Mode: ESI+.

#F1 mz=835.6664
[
184.073: 2%
652.599: 10%
776.590: 18% (C44H84NNaO6P+ (loss of C3H9N))
804.588: 1%
813.685: 1%
824.649: 12%
832.998: 1%
835.665: 100% (C47H93N2NaO6P+ precursor)
]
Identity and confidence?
Likely formula C47H93N2O6P ([M+Na]+, ion C47H93N2NaO6P+). (p = 0.94). Eluted at 469 s.

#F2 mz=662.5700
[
271.238: 3%
271.252: 4%
284.284: 4%
289.253: 9% (C20H33O+)
313.276: 6% (C19H37O3+)
337.272: 19% (C21H37O3+)
339.289: 56% (C21H39O3+)
341.305: 2%
363.287: 25% (C23H39O3+)
365.304: 11% (C23H41O3+)
389.297: 9%
478.386: 5% (C29H52NO4+)
480.513: 100% (C32H66NO+)
627.532: 65% (C41H71O4+ (loss of H2O + NH3))
627.563: 8%
645.539: 39%
660.478: 3%
662.569: 77% (C41H76NO5+ precursor)
]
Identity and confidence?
Composition C41H76NO5+; not identified further. Likely class: Glycerolipids. (p = 0.95). Eluted at 476 s.

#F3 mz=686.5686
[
229.194: 3%
295.245: 6% (C22H31+)
313.252: 8% (C22H33O+)
313.268: 3%
337.274: 12% (C21H37O3+)
339.289: 100% (C21H39O3+)
363.290: 12% (C23H39O3+)
365.303: 4%
387.290: 11% (C25H39O3+)
480.517: 17% (C32H66NO+)
553.506: 4%
627.534: 37% (C41H71O4+ (loss of C2H5NO))
645.541: 21% (C41H73O5+ (loss of C2H3N))
651.531: 7% (C43H71O4+ (loss of H2O + NH3))
651.551: 4%
662.570: 35%
669.542: 12% (C43H73O5+ (loss of NH3))
686.571: 62% (C43H76NO5+ precursor)
]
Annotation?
Ion formula probably C43H76NO5+. Eluted at 477 s.

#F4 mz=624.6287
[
266.284: 5% (C18H36N+)
284.294: 7% (C18H38NO+)
302.306: 3% (C18H40NO2+)
337.271: 6%
339.289: 2%
340.357: 7% (C22H46NO+)
413.266: 4%
557.163: 3%
588.609: 3% (C40H78NO+ (loss of 2 H2O))
589.556: 11%
606.618: 65% (C40H80NO2+ (loss of H2O))
607.564: 7%
616.177: 18%
616.466: 3%
624.629: 100% (C40H82NO3+ precursor)
]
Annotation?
Likely formula C40H81NO3 ([M+H]+, ion C40H82NO3+). Likely class: Sphingolipids. (p = 0.99). Eluted at 520 s.

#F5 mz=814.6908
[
184.073: 15%
197.080: 5% (C10H13O4+)
198.084: 3%
517.426: 8% (C33H57O4+)
519.442: 4% (C33H59O4+)
543.440: 2% (C35H59O4+)
573.487: 3% (C37H65O4+)
579.539: 2% (C37H71O4+)
599.504: 8% (C39H67O4+)
601.516: 2% (C39H69O4+)
617.183: 2%
721.627: 2%
750.677: 9% (C50H88NO3+ (loss of CH2O2 + H2O))
764.588: 8%
764.689: 15%
796.556: 2%
797.645: 10%
814.683: 100%
]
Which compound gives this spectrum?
Formula only (level 4): ion C51H92NO6+; adduct uncertain. Eluted at 573 s.

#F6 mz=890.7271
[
279.233: 6% (C18H31O2+)
339.290: 5% (C21H39O3+)
569.456: 12% (C37H61O4+)
573.487: 9% (C37H65O4+)
575.502: 19% (C37H67O4+)
577.518: 100% (C37H69O4+)
591.499: 66% (C37H67O5+)
599.506: 12% (C39H67O4+)
601.520: 4% (C39H69O4+)
603.537: 8% (C39H71O4+)
617.516: 85% (C39H69O5+)
623.502: 12% (C41H67O4+)
625.518: 9% (C41H69O4+)
855.747: 15%
857.592: 6%
857.663: 6%
857.734: 45%
873.756: 55%
]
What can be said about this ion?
Ion formula probably C57H96NO6+. Eluted at 585 s.

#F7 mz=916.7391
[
569.456: 6% (C37H61O4+)
571.471: 7% (C37H63O4+)
595.471: 8% (C39H63O4+)
597.489: 2%
599.502: 10% (C39H67O4+)
601.519: 8% (C39H69O4+)
603.535: 18% (C39H71O4+)
615.498: 4% (C39H67O5+)
617.515: 26% (C39H69O5+)
619.530: 3%
623.506: 2%
649.519: 6% (C43H69O4+)
866.727: 4% (C55H96NO6+ (loss of C4H2))
871.681: 81% (C57H91O6+ (loss of C2H7N))
881.761: 4%
899.715: 5% (C59H95O6+ (loss of NH3))
899.771: 15%
916.744: 100% (C59H98NO6+ precursor)
]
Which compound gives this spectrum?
Likely formula C59H94O6 ([M+NH4]+, ion C59H98NO6+). Likely class: Glycerolipids. (p = 0.94). Eluted at 588 s.

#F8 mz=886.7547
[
549.498: 3%
569.445: 3%
571.475: 35% (C37H63O4+)
573.491: 26% (C37H65O4+)
575.502: 24% (C37H67O4+)
577.520: 10% (C37H69O4+)
587.468: 4%
597.479: 18%
597.499: 7%
599.500: 24% (C39H67O4+)
603.527: 3%
625.509: 4%
847.677: 6%
851.712: 21% (C55H95O6+ (loss of H2O + NH3))
868.739: 100% (C55H98NO6+ (loss of H2O))
883.537: 4%
883.747: 73%
883.851: 4%
]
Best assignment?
Composition C55H100NO7+; not identified further. Likely class: Glycerolipids. (p = 0.99). Eluted at 590 s.

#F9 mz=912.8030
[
88.113: 15%
549.490: 11% (C35H65O4+)
571.468: 22% (C37H63O4+)
573.490: 14% (C37H65O4+)
575.503: 48% (C37H67O4+)
577.514: 11%
597.492: 11% (C39H65O4+)
599.500: 20% (C39H67O4+)
601.520: 100% (C39H69O4+)
603.535: 8% (C39H71O4+)
613.477: 7%
627.534: 9% (C41H71O4+)
851.726: 10%
868.740: 65% (C55H98NO6+ (loss of C3H8))
883.754: 39%
886.699: 70%
886.755: 52%
895.739: 24%
]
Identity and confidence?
Composition C58H106NO6+; not identified further. Likely class: Glycerolipids. (p = 0.98). Eluted at 590 s.

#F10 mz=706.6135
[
135.117: 3%
147.116: 4%
161.130: 3%
175.150: 2%
243.210: 3%
303.232: 3%
321.243: 3%
367.335: 7% (C27H43+)
369.352: 100% (C27H45+)
385.344: 4% (C27H45O+)
579.535: 38%
632.172: 2%
671.576: 3%
689.581: 3%
689.718: 3%
692.592: 5% (C46H78NO3+ (loss of CH2))
694.539: 6%
706.612: 35% (C47H80NO3+ precursor)
]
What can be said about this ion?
Composition C47H80NO3+; not identified further. (p = 0.99). Eluted at 592 s.

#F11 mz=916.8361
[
88.113: 12%
263.237: 3%
264.268: 4%
265.252: 2%
337.275: 2%
576.504: 2%
577.514: 2%
599.503: 62%
601.518: 100% (C39H69O4+)
603.532: 3%
612.607: 4% (C42H78NO+)
863.748: 2%
881.760: 13%
898.785: 2%
916.833: 85% (C58H110NO6+ precursor)
]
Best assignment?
Likely formula C58H106O6 ([M+NH4]+, ion C58H110NO6+). Likely class: Glycerolipids. (p = 0.95). Eluted at 615 s.

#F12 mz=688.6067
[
147.117: 3%
161.133: 2%
367.338: 10% (C27H43+)
369.353: 100% (C27H45+)
575.504: 33%
671.573: 2%
688.606: 24% (C47H78NO2+ precursor)
]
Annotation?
Composition C47H78NO2+; not identified further. Likely class: Steroids and steroid derivatives. (p = 1.00). Eluted at 627 s.

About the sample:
Organism or sample type: Mus musculus
Treatment: maternal Western diet plus BPA
Time: 10 months
Material: plasma
Data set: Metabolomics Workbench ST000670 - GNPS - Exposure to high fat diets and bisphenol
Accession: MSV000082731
